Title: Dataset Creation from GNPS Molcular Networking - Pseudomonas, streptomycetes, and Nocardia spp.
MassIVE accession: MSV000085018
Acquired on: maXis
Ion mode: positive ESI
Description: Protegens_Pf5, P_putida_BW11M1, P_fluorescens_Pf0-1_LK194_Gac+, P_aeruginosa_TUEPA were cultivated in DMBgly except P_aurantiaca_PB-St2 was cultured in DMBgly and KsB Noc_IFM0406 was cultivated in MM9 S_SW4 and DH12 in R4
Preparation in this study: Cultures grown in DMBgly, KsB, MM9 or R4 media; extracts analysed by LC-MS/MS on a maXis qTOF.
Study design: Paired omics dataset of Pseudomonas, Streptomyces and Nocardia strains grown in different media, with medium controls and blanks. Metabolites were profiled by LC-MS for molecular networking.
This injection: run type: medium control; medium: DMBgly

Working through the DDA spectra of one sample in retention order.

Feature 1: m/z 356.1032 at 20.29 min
211.0509 (6, C12H7N2O2+), 282.1034 (21, C19H12N3+ (loss of C2H2O3)), 283.1067 (4), 310.0983 (100, C20H12N3O+ (loss of CH2O2)), 311.1016 (26), 312.1049 (3), 328.1093 (16, C20H14N3O2+ (loss of CO)), 329.1122 (4), 338.0936 (6, C21H12N3O2+ (loss of H2O)), 356.1042 (5, C21H14N3O3+ precursor)
Assignment: C21H14N3O3+; most likely C21H13N3O3 as [M+H]+. No structure assigned. Estimated probability 0.99.
Candidates for C21H13N3O3 [M+H]+, with the chance of each: Pityriacitrin B, O=C(O)c1cc2c([nH]c3ccccc32)c(C(=O)c2c[nH]c3ccccc23)n1: 0.43 | O=C(O)c1cc2c([nH]c3ccccc32)c(=O)c(-c2c[nH]c3ccccc23)n1: 0.10 | none of these: 0.47

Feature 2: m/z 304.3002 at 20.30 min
58.0650 (8, C3H8N+), 91.0544 (83, C7H7+), 92.0579 (7), 212.2381 (97, C14H30N+ (loss of C7H8)), 213.2416 (15), 304.3009 (100, C21H38N+ precursor)
Assignment: Benzododecinium, CCCCCCCCCCCC[N+](C)(C)Cc1ccccc1 or a close isomer (C21H38N, [M]+). Likely class: Benzene and substituted derivatives. Estimated probability 0.94.
Candidates for C21H38N [M]+, with the chance of each: Benzododecinium, CCCCCCCCCCCC[N+](C)(C)Cc1ccccc1: 0.94 | none of these: 0.06

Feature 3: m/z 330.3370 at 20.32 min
70.0653 (1), 88.0759 (4), 102.0912 (1), 106.0868 (4), 183.0556 (1), 229.0619 (1), 286.3120 (1, C18H40NO+ (loss of C2H4O)), 312.3274 (10, C20H42NO+ (loss of H2O)), 313.3308 (3), 330.3377 (100, C20H44NO2+ precursor)
Assignment: Composition C20H44NO2+; not identified further. Likely class: Fatty Acyls. Estimated probability 1.00.

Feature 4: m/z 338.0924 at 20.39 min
131.0018 (17), 149.0121 (7), 151.0082 (35), 169.0192 (11), 244.9955 (20), 263.0055 (20), 282.1035 (34, C19H12N3+ (loss of C2O2)), 283.1064 (12), 310.0984 (100, C20H12N3O+ (loss of CO)), 311.1015 (20)
Assignment: Composition C21H12N3O2+; not identified further. Another ion of the same compound would help confirm this. Estimated probability 0.90.

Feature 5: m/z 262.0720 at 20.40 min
67.0542 (38, C5H7+), 93.0704 (14, C7H9+), 95.0858 (100, C7H11+), 96.0900 (8), 131.0015 (14), 136.0225 (8, C7H6NS+), 149.0126 (10), 167.9946 (34, C7H6NS2+ (loss of C7H10)), 260.1656 (55), 262.0726 (33, C14H16NS2+ precursor)
Assignment: C14H16NS2+; most likely C14H15NS2 as [M+H]+. No structure assigned. Estimated probability 0.93.

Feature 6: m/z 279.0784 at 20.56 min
87.0264 (14), 91.0545 (20, C7H7+), 119.0606 (10), 152.0625 (7, C12H8+•), 185.0365 (9, C8H10O3P+ (loss of C6H6O)), 189.0316 (14, C7H10O4P+ (loss of C7H6)), 203.0475 (16, C8H12O4P+ (loss of C6H4)), 229.0416 (6), 247.0527 (11, C13H12O3P+ (loss of CH4O)), 279.0788 (100, C14H16O4P+ precursor)
Assignment: C14H16O4P+; most likely C14H15O4P as [M+H]+. No structure assigned. Estimated probability 0.98.
Candidates for C14H15O4P [M+H]+, with the chance of each: methyl (2-methylphenyl) phenyl phosphate, COP(=O)(Oc1ccccc1)Oc1ccccc1C: 0.10 | methyl (3-methylphenyl) phenyl phosphate, COP(=O)(Oc1ccccc1)Oc1cccc(C)c1: 0.05 | COP(=O)(Oc1ccccc1)Oc1ccc(C)cc1 (in silico): 0.03 | none of these: 0.82

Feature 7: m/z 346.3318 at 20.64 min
74.0603 (7, C3H8NO+), 88.0757 (7, C4H10NO+), 118.0867 (5, C5H12NO2+), 122.0816 (8, C4H12NO3+), 284.2957 (2), 298.3115 (100, C19H40NO+ (loss of CH4O2)), 299.3148 (23), 300.3179 (3), 328.3222 (9, C20H42NO2+ (loss of H2O)), 346.3328 (88, C20H44NO3+ precursor)
Assignment: Composition C20H44NO3+; not identified further. Estimated probability 1.00.
Candidates for C20H44NO3 [M]+, with the chance of each: CCCCCCCCCCCCCCCC[N+](O)(CCO)CCO (in silico): 0.18 | none of these: 0.82

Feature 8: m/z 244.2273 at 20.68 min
62.0601 (100, C2H8NO+), 67.0542 (10, C5H7+), 71.0856 (44, C5H11+), 81.0702 (14, C6H9+), 83.0860 (11, C6H11+), 85.1014 (26, C6H13+), 95.0856 (29, C7H11+), 109.1014 (18, C8H13+), 226.2173 (48, C14H28NO+ (loss of H2O)), 227.2008 (49, C14H27O2+ (loss of NH3))
Assignment: Neutral formula C14H29NO2 ([M+H]+); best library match N-lauroylethanolamine, SMILES CCCCCCCCCCCC(=O)NCCO. Branching and double-bond position are not determined by this spectrum.

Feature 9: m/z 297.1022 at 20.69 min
241.0896 (1), 268.1000 (3, C19H12N2+•), 269.1079 (12, C19H13N2+ (loss of CO)), 270.1111 (2), 295.2648 (1), 297.1031 (100, C20H13N2O+ precursor)
Assignment: C20H13N2O+; most likely C20H12N2O as [M+H]+. No structure assigned. Estimated probability 0.91.
Candidates for C20H12N2O [M+H]+, with the chance of each: 14H-quinolino[3,2-c]acridin-5-one, O=c1c2ccccc2[nH]c2c1ccc1cc3ccccc3nc12: 0.11 | 14H-phenanthro[10,9-b]quinoxalin-1-one, O=c1cccc2c3ccccc3c3nc4ccccc4[nH]c3c12: 0.09 | O=Cc1cccc2cn3ccc4c5ccccc5nc-4c3cc12 (in silico): 0.04 | none of these: 0.76

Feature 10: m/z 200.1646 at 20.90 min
58.0651 (15, C3H8N+), 70.0651 (40, C4H8N+), 79.0544 (3), 81.0701 (8, C6H9+), 84.0810 (14, C5H10N+), 97.0888 (2), 110.0969 (2), 112.1123 (100, C7H14N+ (loss of C4H8O2)), 113.1159 (9)
Assignment: C11H22NO2+; most likely C11H21NO2 as [M+H]+. No structure assigned. Estimated probability 0.99.

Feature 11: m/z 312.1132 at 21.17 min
167.0607 (100, C11H7N2+), 168.0641 (14), 185.0714 (95, C11H9N2O+), 186.0746 (14), 195.0558 (37, C12H7N2O+), 196.0591 (6), 213.0665 (35), 214.0695 (6), 312.1141 (23, C20H14N3O+ precursor)
Assignment: C20H14N3O+; most likely C20H13N3O as [M+H]+. No structure assigned. Estimated probability 0.98.
Candidates for C20H13N3O [M+H]+, with the chance of each: (1H-Indol-3-yl)(9H-pyrido[3,4-b]indol-1-yl)methanone, O=C(c1c[nH]c2ccccc12)c1nccc2c1[nH]c1ccccc12: 0.50 | Marinoquinoline F, O=C(c1c[nH]c2ccccc12)c1nc2ccccc2c2cc[nH]c12: 0.12 | none of these: 0.38

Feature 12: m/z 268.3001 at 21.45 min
69.0701 (94, C5H9+), 71.0855 (19, C5H11+), 83.0858 (100, C6H11+), 97.1014 (44, C7H13+), 131.0020 (90), 149.0125 (41), 177.0073 (48), 226.2174 (10), 236.0541 (31), 268.3008 (52, C18H38N+ precursor)
Assignment: Composition C18H38N+; not identified further. Estimated probability 1.00.

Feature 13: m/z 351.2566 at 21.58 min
71.0856 (25, C5H11+), 77.0057 (100, C2H5OS+), 89.0600 (23), 121.0321 (22, C4H9O2S+), 217.1629 (80, C12H25OS+), 245.1945 (29, C14H29OS+), 263.2049 (23, C14H31O2S+ (loss of C4H8O2)), 289.2208 (89, C16H33O2S+ (loss of C2H6O2)), 307.2312 (32, C16H35O3S+ (loss of C2H4O)), 351.2575 (51, C18H39O4S+ precursor)
Assignment: Ion C18H39O4S+; neutral C18H38O4S, RDBE 0; structure open.

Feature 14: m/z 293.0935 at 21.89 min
91.0545 (24, C7H7+), 119.0608 (10), 165.0704 (7, C13H9+), 166.0780 (17, C13H10+•), 180.0939 (6, C14H12+•), 181.1013 (8, C14H13+), 185.0367 (11, C8H10O3P+), 203.0473 (25, C8H12O4P+ (loss of C7H6)), 261.0686 (10, C14H14O3P+ (loss of CH4O)), 293.0945 (100, C15H18O4P+ precursor)
Assignment: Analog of Tri-o-tolyl phosphate (Cc1ccccc1OP(=O)(Oc1ccccc1C)Oc1ccccc1C); mass difference -76.0313, -C6H4. (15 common, 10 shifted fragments) So [M+H]+ of C15H17O4P. The link is tentative.

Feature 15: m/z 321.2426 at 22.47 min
81.0696 (30, C6H9+), 109.0652 (55, C7H9O+), 135.0305 (40), 229.0175 (29), 233.0706 (74), 261.2231 (37), 277.0961 (45), 279.1959 (32, C17H27O3+ (loss of C3H6)), 289.2166 (100, C19H29O2+ (loss of CH4O)), 321.2416 (32, C20H33O3+ precursor)
Assignment: C20H33O3+; most likely C20H32O3 as [M+H]+. No structure assigned. Estimated probability 0.95.

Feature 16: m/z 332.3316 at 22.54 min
58.0650 (6, C3H8N+), 71.0857 (15, C5H11+), 73.0648 (8), 85.1014 (15, C6H13+), 89.0600 (25), 91.0543 (60, C7H7+), 133.0862 (4), 240.2692 (90, C16H34N+ (loss of C7H8)), 241.2726 (20), 332.3324 (100, C23H42N+ precursor)
Assignment: Benzyl-dimethyl-tetradecylammonium, CCCCCCCCCCCCCC[N+](C)(C)Cc1ccccc1 or a close isomer (C23H42N, [M]+). Estimated probability 0.91.
Candidates for C23H42N [M]+, with the chance of each: Benzyl-dimethyl-tetradecylammonium, CCCCCCCCCCCCCC[N+](C)(C)Cc1ccccc1: 0.91 | none of these: 0.09

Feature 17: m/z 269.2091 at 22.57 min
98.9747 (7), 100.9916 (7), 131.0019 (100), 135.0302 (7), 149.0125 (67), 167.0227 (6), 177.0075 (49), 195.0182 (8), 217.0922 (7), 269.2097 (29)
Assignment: Unknown.

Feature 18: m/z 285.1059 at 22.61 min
166.0197 (7), 183.0922 (3), 208.0668 (13, C10H12N2OS+•), 210.0796 (3), 243.0593 (100, C13H11N2OS+ (loss of C3H6)), 244.0620 (14), 245.0558 (4), 257.1073 (5), 283.3109 (3), 285.1061 (39, C16H17N2OS+ precursor)
Assignment: C16H17N2OS+; most likely C16H16N2OS as [M+H]+. No structure assigned. Estimated probability 0.98.
Candidates for C16H16N2OS [M+H]+, with the chance of each: CC(C)n1c(=O)sc2cc(Nc3ccccc3)ccc21 (in silico): 0.12 | CCCn1c(=O)sc2cc(Nc3ccccc3)ccc21 (in silico): 0.03 | none of these: 0.85

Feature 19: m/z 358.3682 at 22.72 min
88.0755 (2), 106.0865 (3), 121.0651 (1), 161.0300 (1), 310.0982 (1), 310.3481 (1, C21H44N+ (loss of CH4O2)), 314.3430 (1, C20H44NO+ (loss of C2H4O)), 340.3586 (9, C22H46NO+ (loss of H2O)), 341.3617 (2), 358.3690 (100, C22H48NO2+ precursor)
Assignment: Composition C22H48NO2+; not identified further. Estimated probability 1.00.

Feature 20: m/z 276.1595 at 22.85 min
95.0857 (2, C7H11+), 202.1232 (10, C13H16NO+ (loss of C3H6O2)), 203.1296 (3), 216.1388 (2, C14H18NO+ (loss of C2H4O2)), 220.0974 (10, C12H14NO3+ (loss of C4H8)), 244.1346 (2, C15H18NO2+ (loss of CH4O)), 246.1133 (2, C14H16NO3+ (loss of C2H6)), 260.1288 (7, C15H18NO3+ (loss of CH4)), 261.1364 (10, C15H19NO3+•), 276.1603 (100, C16H22NO3+ precursor)
Assignment: C16H22NO3+; most likely C16H21NO3 as [M+H]+. No structure assigned. Estimated probability 0.91.

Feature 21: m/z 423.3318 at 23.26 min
71.0856 (17, C5H11+), 85.1014 (17, C6H13+), 89.0600 (100, C4H9O2+), 90.0635 (6), 133.0862 (27, C6H13O3+), 239.1257 (5), 308.2967 (6), 322.3114 (5), 335.1898 (3), 379.2466 (4)
Assignment: C22H47O7+; most likely C22H46O7 as [M+H]+. No structure assigned. Estimated probability 0.95.
Candidates for C22H46O7 [M+H]+, with the chance of each: CCCCCCCCCCOCCOCCOCCOCCOCCOCCO: 0.54 | none of these: 0.46

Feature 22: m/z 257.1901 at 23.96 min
131.0021 (5), 169.1014 (4, C13H13+ (loss of C5H12O)), 187.1120 (16, C13H15O+ (loss of C5H10)), 224.1568 (10, C17H20+•), 227.1437 (17, C16H19O+ (loss of C2H6)), 228.1472 (3), 239.1803 (20, C18H23+ (loss of H2O)), 240.1840 (4), 242.1674 (12, C17H22O+•), 257.1907 (100, C18H25O+ precursor)
Assignment: Composition C18H25O+; not identified further. Estimated probability 1.00.

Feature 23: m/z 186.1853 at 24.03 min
60.0444 (37, C2H6NO+), 69.0699 (25, C5H9+), 70.0652 (14, C4H8N+), 83.0855 (8, C6H11+), 84.0808 (8, C5H10N+), 97.1015 (8, C7H13+ (loss of C4H11NO)), 98.0966 (6, C6H12N+ (loss of C5H12O)), 152.9863 (7), 170.9970 (6), 186.1859 (100, C11H24NO+ precursor)
Assignment: C11H24NO+; most likely C11H23NO as [M+H]+. No structure assigned. Estimated probability 0.85.

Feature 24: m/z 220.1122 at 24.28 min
92.0497 (68, C6H6N+), 115.0546 (15, C9H7+), 128.0624 (25, C10H8+•), 142.0655 (19, C10H8N+ (loss of C6H6)), 143.0731 (19, C10H9N+•), 203.0865 (7, C16H11+ (loss of NH3)), 204.0815 (8, C15H10N+ (loss of CH4)), 205.0891 (15, C15H11N+•), 218.0975 (7), 220.1127 (100, C16H14N+ precursor)
Assignment: Composition C16H14N+; not identified further. Estimated probability 1.00.

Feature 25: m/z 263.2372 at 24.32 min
67.0544 (54, C5H7+), 69.0699 (45, C5H9+), 81.0699 (88, C6H9+), 83.0858 (45, C6H11+), 93.0702 (30, C7H9+), 95.0859 (100, C7H11+), 109.1018 (54, C8H13+), 131.0023 (38), 133.1018 (31, C10H13+), 245.2271 (38, C18H29+ (loss of H2O))
Assignment: Composition C18H31O+; not identified further. Estimated probability 1.00.

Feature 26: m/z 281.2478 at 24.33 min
67.0543 (26, C5H7+), 69.0700 (100, C5H9+), 81.0700 (62, C6H9+), 83.0858 (89, C6H11+), 93.0700 (26, C7H9+), 95.0858 (69, C7H11+), 97.1014 (73, C7H13+), 109.1015 (42, C8H13+), 111.1172 (25, C8H15+), 133.1017 (29, C10H13+)
Assignment: Composition C18H33O2+; not identified further. Likely class: Fatty Acyls. Estimated probability 1.00.

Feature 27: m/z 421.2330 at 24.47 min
146.9821 (33, C2H5NaO4P+), 177.0080 (3), 203.0454 (17, C6H13NaO4P+), 221.0558 (46, C6H15NaO5P+), 308.2963 (9), 321.1447 (100, C12H27NaO6P+), 322.1483 (12), 351.1847 (3), 419.2432 (4), 421.2336 (70, C18H39NaO7P+ precursor)
Assignment: C18H39NaO7P+; most likely C18H39O7P as [M+Na]+. No structure assigned. Likely class: Organic phosphoric acids and derivatives. Estimated probability 0.96.
Candidates for C18H39O7P [M+Na]+, with the chance of each: Tri(butoxyethyl)phosphate, CCCCOCCOP(=O)(OCCOCCCC)OCCOCCCC: 0.17 | none of these: 0.83

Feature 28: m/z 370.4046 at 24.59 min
156.1752 (8, C10H22N+), 240.2695 (3), 254.2851 (100, C17H36N+), 255.2886 (21), 258.2801 (8, C16H36NO+), 352.3951 (8, C24H50N+ (loss of H2O)), 353.3988 (2), 370.4056 (48, C24H52NO+ precursor)
Assignment: C24H52NO+; most likely C24H51NO as [M+H]+. No structure assigned. Estimated probability 0.89.
Candidates for C24H51NO [M+H]+, with the chance of each: N,N-dioctyloctan-1-amine oxide, CCCCCCCC[N+]([O-])(CCCCCCCC)CCCCCCCC (in silico): 0.16 | none of these: 0.84

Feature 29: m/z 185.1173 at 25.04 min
56.9642 (13), 67.0540 (15, C5H7+), 69.0699 (16, C5H9+), 83.0495 (100, C5H7O+), 84.9601 (18), 85.0126 (12), 101.0598 (80, C5H9O2+ (loss of C5H8O)), 109.0312 (12), 111.0439 (49, C6H7O2+ (loss of C4H10O)), 169.0351 (17)
Assignment: Composition C10H17O3+; not identified further. Estimated probability 0.99.

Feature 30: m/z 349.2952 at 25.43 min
57.0698 (4, C4H9+), 71.0856 (26, C5H11+), 73.0652 (4), 85.1014 (26, C6H13+), 89.0599 (100), 90.0632 (5), 133.0862 (17), 189.0439 (4), 233.0706 (6), 277.0967 (5)
Assignment: C19H41O5+; most likely C19H40O5 as [M+H]+. No structure assigned. Estimated probability 0.95.
Candidates for C19H40O5 [M+H]+, with the chance of each: 2-[2-[2-(2-undecoxyethoxy)ethoxy]ethoxy]ethanol, CCCCCCCCCCCOCCOCCOCCOCCO: 0.30 | 2-[2-[2-[2-(3-methyldecoxy)ethoxy]ethoxy]ethoxy]ethanol, CCCCCCCC(C)CCOCCOCCOCCOCCO: 0.06 | 2-[2-[2-[2-(2-methyldecoxy)ethoxy]ethoxy]ethoxy]ethanol, CCCCCCCCC(C)COCCOCCOCCOCCO: 0.05 | 2-[2-[2-[2-(9-methyldecoxy)ethoxy]ethoxy]ethoxy]ethanol, CC(C)CCCCCCCCOCCOCCOCCOCCO: 0.04 | 2-[2-[2-[2-(4-methyldecoxy)ethoxy]ethoxy]ethoxy]ethanol, CCCCCCC(C)CCCOCCOCCOCCOCCO: 0.03 | none of these: 0.52

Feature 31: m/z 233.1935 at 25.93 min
57.0698 (25, C4H9+), 65.0054 (36, CH5OS+), 67.0019 (3), 69.0696 (3), 71.0856 (100, C5H11+), 72.0888 (6), 85.1015 (42, C6H13+), 86.1047 (3), 121.1017 (2), 233.1946 (15, C13H29OS+ precursor)
Assignment: C13H29OS+; most likely C13H28OS as [M+H]+. No structure assigned. Estimated probability 0.96.
Candidates for C13H28OS [M+H]+, with the chance of each: 1-methylsulfinyldodecane, CCCCCCCCCCCCS(C)=O: 0.47 | none of these: 0.53

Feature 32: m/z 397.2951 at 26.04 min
71.0857 (52, C5H11+), 85.1014 (41, C6H13+), 89.0600 (75), 93.0701 (11, C7H9+), 121.0652 (100, C8H9O+), 133.0865 (17), 165.0915 (22, C10H13O2+), 226.2174 (26), 247.2069 (27, C17H27O+), 397.2931 (17, C23H41O5+ precursor)
Assignment: C23H41O5+; most likely C23H40O5 as [M+H]+. No structure assigned. Estimated probability 0.97.
Candidates for C23H40O5 [M+H]+, with the chance of each: nonoxynol 4, CCCCCCCCCc1ccc(OCCOCCOCCOCCO)cc1: 0.49 | CCCCCCC(C)(C)c1ccc(OCCOCCOCCOCCO)cc1: 0.05 | none of these: 0.46

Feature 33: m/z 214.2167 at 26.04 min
57.0695 (16, C4H9+), 69.0701 (16, C5H9+), 71.0858 (98, C5H11+), 85.1011 (37, C6H13+), 131.0024 (34), 194.0804 (16), 203.1435 (21), 212.0908 (22), 212.1442 (15), 214.2172 (100, C13H28NO+ precursor)
Assignment: C13H28NO+; most likely C13H27NO as [M+H]+. No structure assigned. Estimated probability 0.91.

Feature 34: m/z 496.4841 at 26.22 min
89.0600 (9), 133.0864 (4), 226.2174 (97, C14H28NO+), 227.2210 (15), 254.2486 (100, C16H32NO+), 255.2522 (18), 271.2755 (2), 478.4744 (6, C30H60N3O+ (loss of H2O)), 479.4593 (5, C30H59N2O2+ (loss of NH3)), 496.4856 (15, C30H62N3O2+ precursor)
Assignment: C30H62N3O2+; most likely C30H61N3O2 as [M+H]+. No structure assigned. Estimated probability 0.99.
Candidates for C30H61N3O2 [M+H]+, with the chance of each: CCCCCCCCCCCCCC(=O)NCCNCCNC(=O)CCCCCCCCCCC (in silico): 0.22 | none of these: 0.78

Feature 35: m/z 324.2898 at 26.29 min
62.0601 (100, C2H8NO+), 67.0542 (22, C5H7+), 69.0698 (16, C5H9+), 81.0700 (34, C6H9+), 83.0857 (12, C6H11+), 93.0700 (9, C7H9+), 95.0858 (38, C7H11+), 109.1016 (18, C8H13+), 306.2802 (25, C20H36NO+ (loss of H2O)), 307.2643 (10, C20H35O2+ (loss of NH3))
Assignment: Lipid NAE 18:2 (C20H37NO2, [M+H]+); chains and positions are not fixed. Estimated probability 0.93.

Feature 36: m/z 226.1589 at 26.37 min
92.0497 (1, C6H6N+), 93.0575 (1), 134.0968 (20, C9H12N+ (loss of C7H8)), 135.1001 (2), 149.1203 (3, C10H15N+•), 170.0968 (7, C12H12N+ (loss of C4H8)), 171.1003 (1), 210.1283 (1, C15H16N+ (loss of CH4)), 211.1361 (1), 226.1596 (100, C16H20N+ precursor)
Assignment: Composition C16H20N+; not identified further. Likely class: Benzene and substituted derivatives. Estimated probability 1.00.

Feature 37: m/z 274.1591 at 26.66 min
93.0575 (1), 105.0701 (18, C8H9+), 106.0736 (1), 180.0815 (1, C13H10N+ (loss of C7H10)), 181.0891 (1), 182.0970 (29, C13H12N+ (loss of C7H8)), 183.1003 (4), 196.1128 (2, C14H14N+ (loss of C6H6)), 197.1205 (4, C14H15N+•), 274.1599 (100, C20H20N+ precursor)
Assignment: C20H20N+; most likely C20H19N as [M+H]+. No structure assigned. Likely class: Benzene and substituted derivatives. Estimated probability 0.98.

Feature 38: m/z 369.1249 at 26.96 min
91.0545 (7, C7H7+), 165.0704 (7, C13H9+), 166.0781 (20, C13H10+•), 181.1017 (9, C14H13+), 203.0718 (19), 243.0577 (21), 256.1255 (10, C20H16+•), 261.0684 (25, C14H14O3P+), 279.0790 (12, C14H16O4P+ (loss of C7H6)), 369.1261 (100, C21H22O4P+ precursor)
Assignment: C21H22O4P+; most likely C21H21O4P as [M+H]+. No structure assigned. Estimated probability 0.99.
Candidates for C21H21O4P [M+H]+, with the chance of each: Tris(4-methylphenyl) phosphate, Cc1ccc(OP(=O)(Oc2ccc(C)cc2)Oc2ccc(C)cc2)cc1: 0.16 | Tri-o-tolyl phosphate, Cc1ccccc1OP(=O)(Oc1ccccc1C)Oc1ccccc1C: 0.15 | Tri-m-Tolyl Phosphate, Cc1cccc(OP(=O)(Oc2cccc(C)c2)Oc2cccc(C)c2)c1: 0.12 | none of these: 0.57
